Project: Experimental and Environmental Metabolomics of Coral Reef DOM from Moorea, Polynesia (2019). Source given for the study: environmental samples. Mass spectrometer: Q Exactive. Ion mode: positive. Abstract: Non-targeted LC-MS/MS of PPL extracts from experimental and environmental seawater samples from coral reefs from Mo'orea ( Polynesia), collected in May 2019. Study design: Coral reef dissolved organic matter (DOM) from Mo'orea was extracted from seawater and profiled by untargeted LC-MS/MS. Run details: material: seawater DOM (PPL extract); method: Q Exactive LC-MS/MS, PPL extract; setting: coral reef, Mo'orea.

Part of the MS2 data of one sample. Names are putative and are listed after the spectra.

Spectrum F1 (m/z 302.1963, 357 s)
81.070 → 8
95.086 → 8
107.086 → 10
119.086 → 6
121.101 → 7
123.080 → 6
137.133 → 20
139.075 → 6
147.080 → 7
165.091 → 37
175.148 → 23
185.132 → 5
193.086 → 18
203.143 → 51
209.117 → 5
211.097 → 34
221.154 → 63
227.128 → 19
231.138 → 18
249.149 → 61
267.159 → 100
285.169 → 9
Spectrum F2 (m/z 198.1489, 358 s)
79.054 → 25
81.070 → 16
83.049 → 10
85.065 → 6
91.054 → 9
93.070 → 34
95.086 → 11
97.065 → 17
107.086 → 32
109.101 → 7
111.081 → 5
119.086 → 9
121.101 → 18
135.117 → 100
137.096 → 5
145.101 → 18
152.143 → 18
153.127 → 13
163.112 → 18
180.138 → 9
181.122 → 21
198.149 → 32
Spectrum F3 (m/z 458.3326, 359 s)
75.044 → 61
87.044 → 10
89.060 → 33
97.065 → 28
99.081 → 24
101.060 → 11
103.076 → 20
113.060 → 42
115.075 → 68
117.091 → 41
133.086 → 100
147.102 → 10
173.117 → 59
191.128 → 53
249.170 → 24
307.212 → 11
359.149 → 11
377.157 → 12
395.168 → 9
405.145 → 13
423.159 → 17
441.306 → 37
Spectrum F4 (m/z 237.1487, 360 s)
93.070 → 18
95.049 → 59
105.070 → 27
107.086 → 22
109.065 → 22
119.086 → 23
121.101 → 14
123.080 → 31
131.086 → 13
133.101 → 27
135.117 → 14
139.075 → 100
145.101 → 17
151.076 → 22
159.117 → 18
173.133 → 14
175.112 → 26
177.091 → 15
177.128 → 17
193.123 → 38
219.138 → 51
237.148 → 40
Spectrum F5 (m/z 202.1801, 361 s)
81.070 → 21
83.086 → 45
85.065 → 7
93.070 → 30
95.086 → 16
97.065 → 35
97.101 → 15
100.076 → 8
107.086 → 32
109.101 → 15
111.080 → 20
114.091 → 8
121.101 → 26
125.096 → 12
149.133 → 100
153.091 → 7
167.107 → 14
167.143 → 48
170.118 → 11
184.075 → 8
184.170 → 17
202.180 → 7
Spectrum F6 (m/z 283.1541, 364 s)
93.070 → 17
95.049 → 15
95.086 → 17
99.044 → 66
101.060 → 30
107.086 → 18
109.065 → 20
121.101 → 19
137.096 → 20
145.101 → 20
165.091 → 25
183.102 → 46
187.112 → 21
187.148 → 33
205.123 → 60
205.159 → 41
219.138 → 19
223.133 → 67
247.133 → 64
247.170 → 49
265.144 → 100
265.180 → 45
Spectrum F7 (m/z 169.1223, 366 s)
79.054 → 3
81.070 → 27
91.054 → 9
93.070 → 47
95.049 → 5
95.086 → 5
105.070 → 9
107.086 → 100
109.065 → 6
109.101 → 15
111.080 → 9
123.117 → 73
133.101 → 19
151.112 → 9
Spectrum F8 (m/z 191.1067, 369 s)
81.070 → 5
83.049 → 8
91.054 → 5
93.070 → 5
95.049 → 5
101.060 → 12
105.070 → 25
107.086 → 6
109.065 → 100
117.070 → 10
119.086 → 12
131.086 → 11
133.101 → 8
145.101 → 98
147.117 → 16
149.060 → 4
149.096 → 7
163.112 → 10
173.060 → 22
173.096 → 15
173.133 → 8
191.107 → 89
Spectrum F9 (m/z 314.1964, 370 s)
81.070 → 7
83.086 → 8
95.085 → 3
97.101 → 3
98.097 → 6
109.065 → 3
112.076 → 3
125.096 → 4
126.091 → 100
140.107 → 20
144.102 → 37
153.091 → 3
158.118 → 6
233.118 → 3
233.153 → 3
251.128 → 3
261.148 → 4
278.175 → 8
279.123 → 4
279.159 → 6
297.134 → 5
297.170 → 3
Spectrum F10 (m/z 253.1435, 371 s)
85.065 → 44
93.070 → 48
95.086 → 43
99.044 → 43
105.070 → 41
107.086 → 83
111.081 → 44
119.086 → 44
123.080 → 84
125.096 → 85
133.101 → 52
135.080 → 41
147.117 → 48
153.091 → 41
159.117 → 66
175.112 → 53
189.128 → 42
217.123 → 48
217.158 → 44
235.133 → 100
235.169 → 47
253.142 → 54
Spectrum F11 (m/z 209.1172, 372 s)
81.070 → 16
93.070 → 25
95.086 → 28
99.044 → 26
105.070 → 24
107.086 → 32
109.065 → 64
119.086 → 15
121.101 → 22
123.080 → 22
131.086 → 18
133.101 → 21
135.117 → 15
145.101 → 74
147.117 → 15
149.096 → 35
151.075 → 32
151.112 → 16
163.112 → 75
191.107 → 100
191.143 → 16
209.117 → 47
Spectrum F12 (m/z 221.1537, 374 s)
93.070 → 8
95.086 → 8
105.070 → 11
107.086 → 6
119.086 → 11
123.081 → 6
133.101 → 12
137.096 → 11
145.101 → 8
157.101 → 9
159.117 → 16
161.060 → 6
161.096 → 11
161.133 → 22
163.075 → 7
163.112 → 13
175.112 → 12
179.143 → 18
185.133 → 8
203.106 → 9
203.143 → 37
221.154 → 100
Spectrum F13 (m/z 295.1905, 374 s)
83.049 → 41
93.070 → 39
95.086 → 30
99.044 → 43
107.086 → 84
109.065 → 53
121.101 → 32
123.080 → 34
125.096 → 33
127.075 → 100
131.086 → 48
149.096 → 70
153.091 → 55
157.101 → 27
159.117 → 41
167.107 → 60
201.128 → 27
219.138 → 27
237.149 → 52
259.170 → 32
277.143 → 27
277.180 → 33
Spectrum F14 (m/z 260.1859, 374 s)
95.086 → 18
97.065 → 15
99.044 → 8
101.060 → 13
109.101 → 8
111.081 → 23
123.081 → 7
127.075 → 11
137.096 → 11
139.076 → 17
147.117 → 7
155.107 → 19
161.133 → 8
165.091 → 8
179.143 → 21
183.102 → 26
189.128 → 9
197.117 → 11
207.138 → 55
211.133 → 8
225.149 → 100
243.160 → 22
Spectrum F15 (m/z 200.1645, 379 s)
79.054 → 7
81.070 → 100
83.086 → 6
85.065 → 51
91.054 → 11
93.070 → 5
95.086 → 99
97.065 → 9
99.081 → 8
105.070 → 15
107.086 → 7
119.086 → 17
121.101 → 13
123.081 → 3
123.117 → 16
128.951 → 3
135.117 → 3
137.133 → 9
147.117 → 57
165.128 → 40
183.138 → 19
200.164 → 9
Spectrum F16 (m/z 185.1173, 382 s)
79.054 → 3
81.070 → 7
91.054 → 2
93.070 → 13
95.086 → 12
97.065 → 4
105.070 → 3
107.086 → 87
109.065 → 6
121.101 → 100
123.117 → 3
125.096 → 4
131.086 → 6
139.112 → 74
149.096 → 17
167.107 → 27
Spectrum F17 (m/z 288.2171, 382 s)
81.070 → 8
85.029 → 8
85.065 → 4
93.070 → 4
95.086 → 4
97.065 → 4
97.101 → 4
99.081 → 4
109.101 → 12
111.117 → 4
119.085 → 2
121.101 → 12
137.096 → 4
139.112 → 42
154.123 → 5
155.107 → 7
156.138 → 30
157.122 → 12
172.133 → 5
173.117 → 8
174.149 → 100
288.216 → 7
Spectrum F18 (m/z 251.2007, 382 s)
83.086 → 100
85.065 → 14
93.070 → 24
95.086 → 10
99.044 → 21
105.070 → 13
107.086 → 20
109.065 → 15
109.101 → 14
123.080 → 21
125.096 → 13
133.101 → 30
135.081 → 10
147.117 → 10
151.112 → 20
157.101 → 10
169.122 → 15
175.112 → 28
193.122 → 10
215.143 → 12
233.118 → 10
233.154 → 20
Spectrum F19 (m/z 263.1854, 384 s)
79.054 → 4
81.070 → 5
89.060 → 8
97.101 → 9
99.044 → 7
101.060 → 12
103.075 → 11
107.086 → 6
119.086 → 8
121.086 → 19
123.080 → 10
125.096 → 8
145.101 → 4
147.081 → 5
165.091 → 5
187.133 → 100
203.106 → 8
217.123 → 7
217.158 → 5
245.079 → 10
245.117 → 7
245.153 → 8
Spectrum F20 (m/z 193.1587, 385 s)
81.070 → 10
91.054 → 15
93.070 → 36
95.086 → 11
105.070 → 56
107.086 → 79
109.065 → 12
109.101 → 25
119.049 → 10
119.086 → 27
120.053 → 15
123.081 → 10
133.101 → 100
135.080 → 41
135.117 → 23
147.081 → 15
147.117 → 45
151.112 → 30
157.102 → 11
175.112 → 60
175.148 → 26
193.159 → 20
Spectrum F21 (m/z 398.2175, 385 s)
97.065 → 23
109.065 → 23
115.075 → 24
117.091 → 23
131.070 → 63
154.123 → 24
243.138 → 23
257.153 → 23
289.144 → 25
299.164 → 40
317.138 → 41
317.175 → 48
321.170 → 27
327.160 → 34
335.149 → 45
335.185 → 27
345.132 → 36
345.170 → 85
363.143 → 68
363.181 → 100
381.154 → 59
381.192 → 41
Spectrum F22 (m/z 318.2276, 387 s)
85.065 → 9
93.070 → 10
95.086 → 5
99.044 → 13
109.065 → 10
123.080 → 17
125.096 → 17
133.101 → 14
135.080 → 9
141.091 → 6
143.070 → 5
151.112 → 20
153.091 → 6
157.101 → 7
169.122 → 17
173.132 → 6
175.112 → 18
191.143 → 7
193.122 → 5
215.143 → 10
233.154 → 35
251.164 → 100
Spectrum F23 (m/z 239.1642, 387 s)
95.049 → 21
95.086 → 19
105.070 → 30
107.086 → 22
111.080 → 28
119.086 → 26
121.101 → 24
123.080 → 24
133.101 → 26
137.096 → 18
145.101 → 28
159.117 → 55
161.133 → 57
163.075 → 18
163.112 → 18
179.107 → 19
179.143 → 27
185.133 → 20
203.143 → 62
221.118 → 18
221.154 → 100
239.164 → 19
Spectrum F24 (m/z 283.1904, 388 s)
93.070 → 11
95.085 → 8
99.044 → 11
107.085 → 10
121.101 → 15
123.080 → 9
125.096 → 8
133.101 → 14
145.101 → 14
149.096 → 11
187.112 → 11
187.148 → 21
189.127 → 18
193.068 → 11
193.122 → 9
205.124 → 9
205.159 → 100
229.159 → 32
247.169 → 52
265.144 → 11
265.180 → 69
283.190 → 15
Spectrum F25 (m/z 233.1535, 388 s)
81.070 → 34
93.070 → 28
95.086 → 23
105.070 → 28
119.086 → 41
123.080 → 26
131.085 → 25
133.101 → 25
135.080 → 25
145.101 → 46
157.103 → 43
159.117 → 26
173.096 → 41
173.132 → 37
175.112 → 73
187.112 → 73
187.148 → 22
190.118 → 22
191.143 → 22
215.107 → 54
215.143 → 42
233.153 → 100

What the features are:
F1 (302.1963): Likely formula C15H24O5 ([M+NH4]+, ion C15H28NO5+).
Annotated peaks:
285.169 = C15H25O5+
267.159 = C15H23O4+
249.149 = C15H21O3+
231.138 = C15H19O2+
227.128 = C12H19O4+
221.154 = C14H21O2+
209.117 = C12H17O3+
203.143 = C14H19O+
185.132 = C14H17+
175.148 = C13H19+
165.091 = C10H13O2+
147.080 = C10H11O+
139.075 = C8H11O2+
137.133 = C10H17+
123.080 = C8H11O+
121.101 = C9H13+
119.086 = C9H11+
107.086 = C8H11+
95.086 = C7H11+
81.070 = C6H9+
F2 (198.1489): Composition C11H20NO2+; not identified further.
Annotated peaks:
198.149 = C11H20NO2+ precursor
181.122 = C11H17O2+
180.138 = C11H18NO+
163.112 = C11H15O+
153.127 = C10H17O+
152.143 = C10H18N+
145.101 = C11H13+
137.096 = C9H13O+
135.117 = C10H15+
121.101 = C9H13+
119.086 = C9H11+
111.081 = C7H11O+
109.101 = C8H13+
107.086 = C8H11+
97.065 = C6H9O+
95.086 = C7H11+
93.070 = C7H9+
91.054 = C7H7+
85.065 = C5H9O+
83.049 = C5H7O+
81.070 = C6H9+
79.054 = C6H7+
F3 (458.3326): Likely formula C21H44O9 ([M+NH4]+, ion C21H48NO9+).
Annotated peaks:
441.306 = C21H45O9+
249.170 = C12H25O5+
191.128 = C9H19O4+
173.117 = C9H17O3+
147.102 = C7H15O3+
133.086 = C6H13O3+
117.091 = C6H13O2+
115.075 = C6H11O2+
113.060 = C6H9O2+
103.076 = C5H11O2+
101.060 = C5H9O2+
99.081 = C6H11O+
97.065 = C6H9O+
89.060 = C4H9O2+
87.044 = C4H7O2+
75.044 = C3H7O2+
F4 (237.1487): Likely formula C14H20O3 ([M+H]+, ion C14H21O3+).
Annotated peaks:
237.148 = C14H21O3+ precursor
219.138 = C14H19O2+
193.123 = C12H17O2+
177.128 = C12H17O+
177.091 = C11H13O2+
175.112 = C12H15O+
173.133 = C13H17+
159.117 = C12H15+
151.076 = C9H11O2+
145.101 = C11H13+
139.075 = C8H11O2+
135.117 = C10H15+
133.101 = C10H13+
131.086 = C10H11+
123.080 = C8H11O+
121.101 = C9H13+
119.086 = C9H11+
109.065 = C7H9O+
107.086 = C8H11+
105.070 = C8H9+
95.049 = C6H7O+
93.070 = C7H9+
F5 (202.1801): Composition C11H24NO2+; not identified further.
Annotated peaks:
202.180 = C11H24NO2+ precursor
184.170 = C11H22NO+
167.143 = C11H19O+
149.133 = C11H17+
125.096 = C8H13O+
121.101 = C9H13+
114.091 = C6H12NO+
111.080 = C7H11O+
109.101 = C8H13+
107.086 = C8H11+
100.076 = C5H10NO+
97.101 = C7H13+
97.065 = C6H9O+
95.086 = C7H11+
93.070 = C7H9+
85.065 = C5H9O+
83.086 = C6H11+
81.070 = C6H9+
F6 (283.1541): Composition C15H23O5+; not identified further.
Annotated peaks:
265.144 = C15H21O4+
247.133 = C15H19O3+
223.133 = C13H19O3+
219.138 = C14H19O2+
205.159 = C14H21O+
205.123 = C13H17O2+
187.148 = C14H19+
187.112 = C13H15O+
183.102 = C10H15O3+
165.091 = C10H13O2+
145.101 = C11H13+
137.096 = C9H13O+
121.101 = C9H13+
109.065 = C7H9O+
107.086 = C8H11+
101.060 = C5H9O2+
99.044 = C5H7O2+
95.086 = C7H11+
95.049 = C6H7O+
93.070 = C7H9+
F7 (169.1223): Likely formula C10H16O2 ([M+H]+, ion C10H17O2+).
Annotated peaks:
151.112 = C10H15O+
133.101 = C10H13+
123.117 = C9H15+
111.080 = C7H11O+
109.101 = C8H13+
109.065 = C7H9O+
107.086 = C8H11+
105.070 = C8H9+
95.086 = C7H11+
95.049 = C6H7O+
93.070 = C7H9+
91.054 = C7H7+
81.070 = C6H9+
F8 (191.1067): Composition C12H15O2+; not identified further.
Annotated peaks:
191.107 = C12H15O2+ precursor
173.096 = C12H13O+
163.112 = C11H15O+
149.096 = C10H13O+
149.060 = C9H9O2+
147.117 = C11H15+
145.101 = C11H13+
133.101 = C10H13+
131.086 = C10H11+
119.086 = C9H11+
117.070 = C9H9+
109.065 = C7H9O+
107.086 = C8H11+
105.070 = C8H9+
101.060 = C5H9O2+
95.049 = C6H7O+
93.070 = C7H9+
91.054 = C7H7+
83.049 = C5H7O+
81.070 = C6H9+
F9 (314.1964): Composition C16H28NO5+; not identified further.
Annotated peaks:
279.159 = C16H23O4+
278.175 = C16H24NO3+
158.118 = C8H16NO2+
144.102 = C7H14NO2+
140.107 = C8H14NO+
126.091 = C7H12NO+
98.097 = C6H12N+
83.086 = C6H11+
81.070 = C6H9+
F10 (253.1435): Composition C14H21O4+; not identified further.
Annotated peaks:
253.142 = C14H21O4+ precursor
235.133 = C14H19O3+
217.123 = C14H17O2+
189.128 = C13H17O+
175.112 = C12H15O+
159.117 = C12H15+
153.091 = C9H13O2+
147.117 = C11H15+
135.080 = C9H11O+
133.101 = C10H13+
125.096 = C8H13O+
123.080 = C8H11O+
119.086 = C9H11+
111.081 = C7H11O+
107.086 = C8H11+
105.070 = C8H9+
99.044 = C5H7O2+
95.086 = C7H11+
93.070 = C7H9+
85.065 = C5H9O+
F11 (209.1172): Composition C12H17O3+; not identified further.
Annotated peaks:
209.117 = C12H17O3+ precursor
191.107 = C12H15O2+
163.112 = C11H15O+
151.112 = C10H15O+
151.075 = C9H11O2+
149.096 = C10H13O+
147.117 = C11H15+
145.101 = C11H13+
135.117 = C10H15+
133.101 = C10H13+
131.086 = C10H11+
123.080 = C8H11O+
121.101 = C9H13+
119.086 = C9H11+
109.065 = C7H9O+
107.086 = C8H11+
105.070 = C8H9+
99.044 = C5H7O2+
95.086 = C7H11+
93.070 = C7H9+
81.070 = C6H9+
F12 (221.1537): Composition C14H21O2+; not identified further.
Annotated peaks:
221.154 = C14H21O2+ precursor
203.143 = C14H19O+
185.133 = C14H17+
179.143 = C12H19O+
175.112 = C12H15O+
163.112 = C11H15O+
163.075 = C10H11O2+
161.133 = C12H17+
161.096 = C11H13O+
159.117 = C12H15+
157.101 = C12H13+
145.101 = C11H13+
137.096 = C9H13O+
133.101 = C10H13+
123.081 = C8H11O+
119.086 = C9H11+
107.086 = C8H11+
105.070 = C8H9+
95.086 = C7H11+
93.070 = C7H9+
F13 (295.1905): Likely formula C17H26O4 ([M+H]+, ion C17H27O4+).
Annotated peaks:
277.180 = C17H25O3+
259.170 = C17H23O2+
237.149 = C14H21O3+
219.138 = C14H19O2+
201.128 = C14H17O+
167.107 = C10H15O2+
159.117 = C12H15+
157.101 = C12H13+
153.091 = C9H13O2+
149.096 = C10H13O+
131.086 = C10H11+
127.075 = C7H11O2+
125.096 = C8H13O+
123.080 = C8H11O+
121.101 = C9H13+
109.065 = C7H9O+
107.086 = C8H11+
99.044 = C5H7O2+
95.086 = C7H11+
93.070 = C7H9+
83.049 = C5H7O+
F14 (260.1859): Composition C13H26NO4+; not identified further.
Annotated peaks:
243.160 = C13H23O4+
225.149 = C13H21O3+
211.133 = C12H19O3+
207.138 = C13H19O2+
197.117 = C11H17O3+
189.128 = C13H17O+
183.102 = C10H15O3+
179.143 = C12H19O+
165.091 = C10H13O2+
161.133 = C12H17+
155.107 = C9H15O2+
147.117 = C11H15+
139.076 = C8H11O2+
137.096 = C9H13O+
127.075 = C7H11O2+
123.081 = C8H11O+
111.081 = C7H11O+
109.101 = C8H13+
101.060 = C5H9O2+
99.044 = C5H7O2+
97.065 = C6H9O+
95.086 = C7H11+
F15 (200.1645): Composition C11H22NO2+; not identified further.
Annotated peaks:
200.164 = C11H22NO2+ precursor
183.138 = C11H19O2+
165.128 = C11H17O+
147.117 = C11H15+
137.133 = C10H17+
123.117 = C9H15+
121.101 = C9H13+
119.086 = C9H11+
107.086 = C8H11+
105.070 = C8H9+
99.081 = C6H11O+
97.065 = C6H9O+
95.086 = C7H11+
93.070 = C7H9+
91.054 = C7H7+
85.065 = C5H9O+
83.086 = C6H11+
81.070 = C6H9+
79.054 = C6H7+
F16 (185.1173): Composition C10H17O3+; not identified further.
Annotated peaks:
167.107 = C10H15O2+
149.096 = C10H13O+
139.112 = C9H15O+
131.086 = C10H11+
121.101 = C9H13+
109.065 = C7H9O+
107.086 = C8H11+
97.065 = C6H9O+
95.086 = C7H11+
93.070 = C7H9+
81.070 = C6H9+
F17 (288.2171): Composition C15H30NO4+; not identified further.
Annotated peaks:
288.216 = C15H30NO4+ precursor
174.149 = C9H20NO2+
173.117 = C9H17O3+
172.133 = C9H18NO2+
157.122 = C9H17O2+
156.138 = C9H18NO+
155.107 = C9H15O2+
154.123 = C9H16NO+
139.112 = C9H15O+
137.096 = C9H13O+
121.101 = C9H13+
109.101 = C8H13+
97.101 = C7H13+
97.065 = C6H9O+
95.086 = C7H11+
93.070 = C7H9+
85.029 = C4H5O2+
81.070 = C6H9+
F18 (251.2007): Composition C16H27O2+; not identified further.
Annotated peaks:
193.122 = C12H17O2+
169.122 = C10H17O2+
151.112 = C10H15O+
147.117 = C11H15+
135.081 = C9H11O+
133.101 = C10H13+
125.096 = C8H13O+
123.080 = C8H11O+
109.101 = C8H13+
109.065 = C7H9O+
107.086 = C8H11+
105.070 = C8H9+
99.044 = C5H7O2+
95.086 = C7H11+
93.070 = C7H9+
85.065 = C5H9O+
83.086 = C6H11+
F19 (263.1854): Likely formula C13H26O5 ([M+H]+, ion C13H27O5+). Class: Fatty Acyls.
Ranked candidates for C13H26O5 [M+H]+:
17% COCCOCCOC(=O)CCCCCCCO (in silico)
83% not listed
Annotated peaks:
187.133 = C10H19O3+
165.091 = C10H13O2+
147.081 = C10H11O+
145.101 = C11H13+
125.096 = C8H13O+
123.080 = C8H11O+
121.086 = C5H13O3+
119.086 = C9H11+
107.086 = C8H11+
103.075 = C5H11O2+
101.060 = C5H9O2+
99.044 = C5H7O2+
97.101 = C7H13+
89.060 = C4H9O2+
81.070 = C6H9+
79.054 = C6H7+
F20 (193.1587): Composition C13H21O+; not identified further.
Annotated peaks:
193.159 = C13H21O+ precursor
175.148 = C13H19+
151.112 = C10H15O+
147.117 = C11H15+
135.117 = C10H15+
135.080 = C9H11O+
133.101 = C10H13+
123.081 = C8H11O+
119.086 = C9H11+
109.101 = C8H13+
109.065 = C7H9O+
107.086 = C8H11+
105.070 = C8H9+
95.086 = C7H11+
93.070 = C7H9+
91.054 = C7H7+
81.070 = C6H9+
F21 (398.2175): Composition C20H32NO7+; not identified further.
Annotated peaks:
363.181 = C20H27O6+
345.170 = C20H25O5+
335.185 = C19H27O5+
335.149 = C18H23O6+
327.160 = C20H23O4+
321.170 = C18H25O5+
317.175 = C19H25O4+
317.138 = C18H21O5+
299.164 = C19H23O3+
289.144 = C17H21O4+
257.153 = C17H21O2+
154.123 = C9H16NO+
131.070 = C6H11O3+
117.091 = C6H13O2+
115.075 = C6H11O2+
109.065 = C7H9O+
97.065 = C6H9O+
F22 (318.2276): Likely formula C16H28O5 ([M+NH4]+, ion C16H32NO5+).
Annotated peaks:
251.164 = C15H23O3+
233.154 = C15H21O2+
215.143 = C15H19O+
191.143 = C13H19O+
173.132 = C13H17+
169.122 = C10H17O2+
157.101 = C12H13+
153.091 = C9H13O2+
151.112 = C10H15O+
143.070 = C7H11O3+
141.091 = C8H13O2+
135.080 = C9H11O+
133.101 = C10H13+
125.096 = C8H13O+
123.080 = C8H11O+
109.065 = C7H9O+
99.044 = C5H7O2+
95.086 = C7H11+
93.070 = C7H9+
85.065 = C5H9O+
F23 (239.1642): Likely formula C14H22O3 ([M+H]+, ion C14H23O3+).
Annotated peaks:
239.164 = C14H23O3+ precursor
221.154 = C14H21O2+
203.143 = C14H19O+
185.133 = C14H17+
179.143 = C12H19O+
179.107 = C11H15O2+
163.112 = C11H15O+
161.133 = C12H17+
159.117 = C12H15+
145.101 = C11H13+
137.096 = C9H13O+
133.101 = C10H13+
123.080 = C8H11O+
121.101 = C9H13+
119.086 = C9H11+
111.080 = C7H11O+
107.086 = C8H11+
105.070 = C8H9+
95.086 = C7H11+
95.049 = C6H7O+
F24 (283.1904): Composition C16H27O4+; not identified further.
Annotated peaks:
283.190 = C16H27O4+ precursor
265.180 = C16H25O3+
247.169 = C16H23O2+
229.159 = C16H21O+
205.159 = C14H21O+
193.122 = C12H17O2+
189.127 = C13H17O+
187.148 = C14H19+
187.112 = C13H15O+
149.096 = C10H13O+
145.101 = C11H13+
133.101 = C10H13+
125.096 = C8H13O+
123.080 = C8H11O+
121.101 = C9H13+
107.085 = C8H11+
99.044 = C5H7O2+
95.085 = C7H11+
93.070 = C7H9+
F25 (233.1535): Composition C15H21O2+; not identified further.
Annotated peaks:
233.153 = C15H21O2+ precursor
215.143 = C15H19O+
191.143 = C13H19O+
187.148 = C14H19+
187.112 = C13H15O+
175.112 = C12H15O+
173.132 = C13H17+
173.096 = C12H13O+
159.117 = C12H15+
145.101 = C11H13+
135.080 = C9H11O+
133.101 = C10H13+
131.085 = C10H11+
123.080 = C8H11O+
119.086 = C9H11+
105.070 = C8H9+
95.086 = C7H11+
93.070 = C7H9+
81.070 = C6H9+
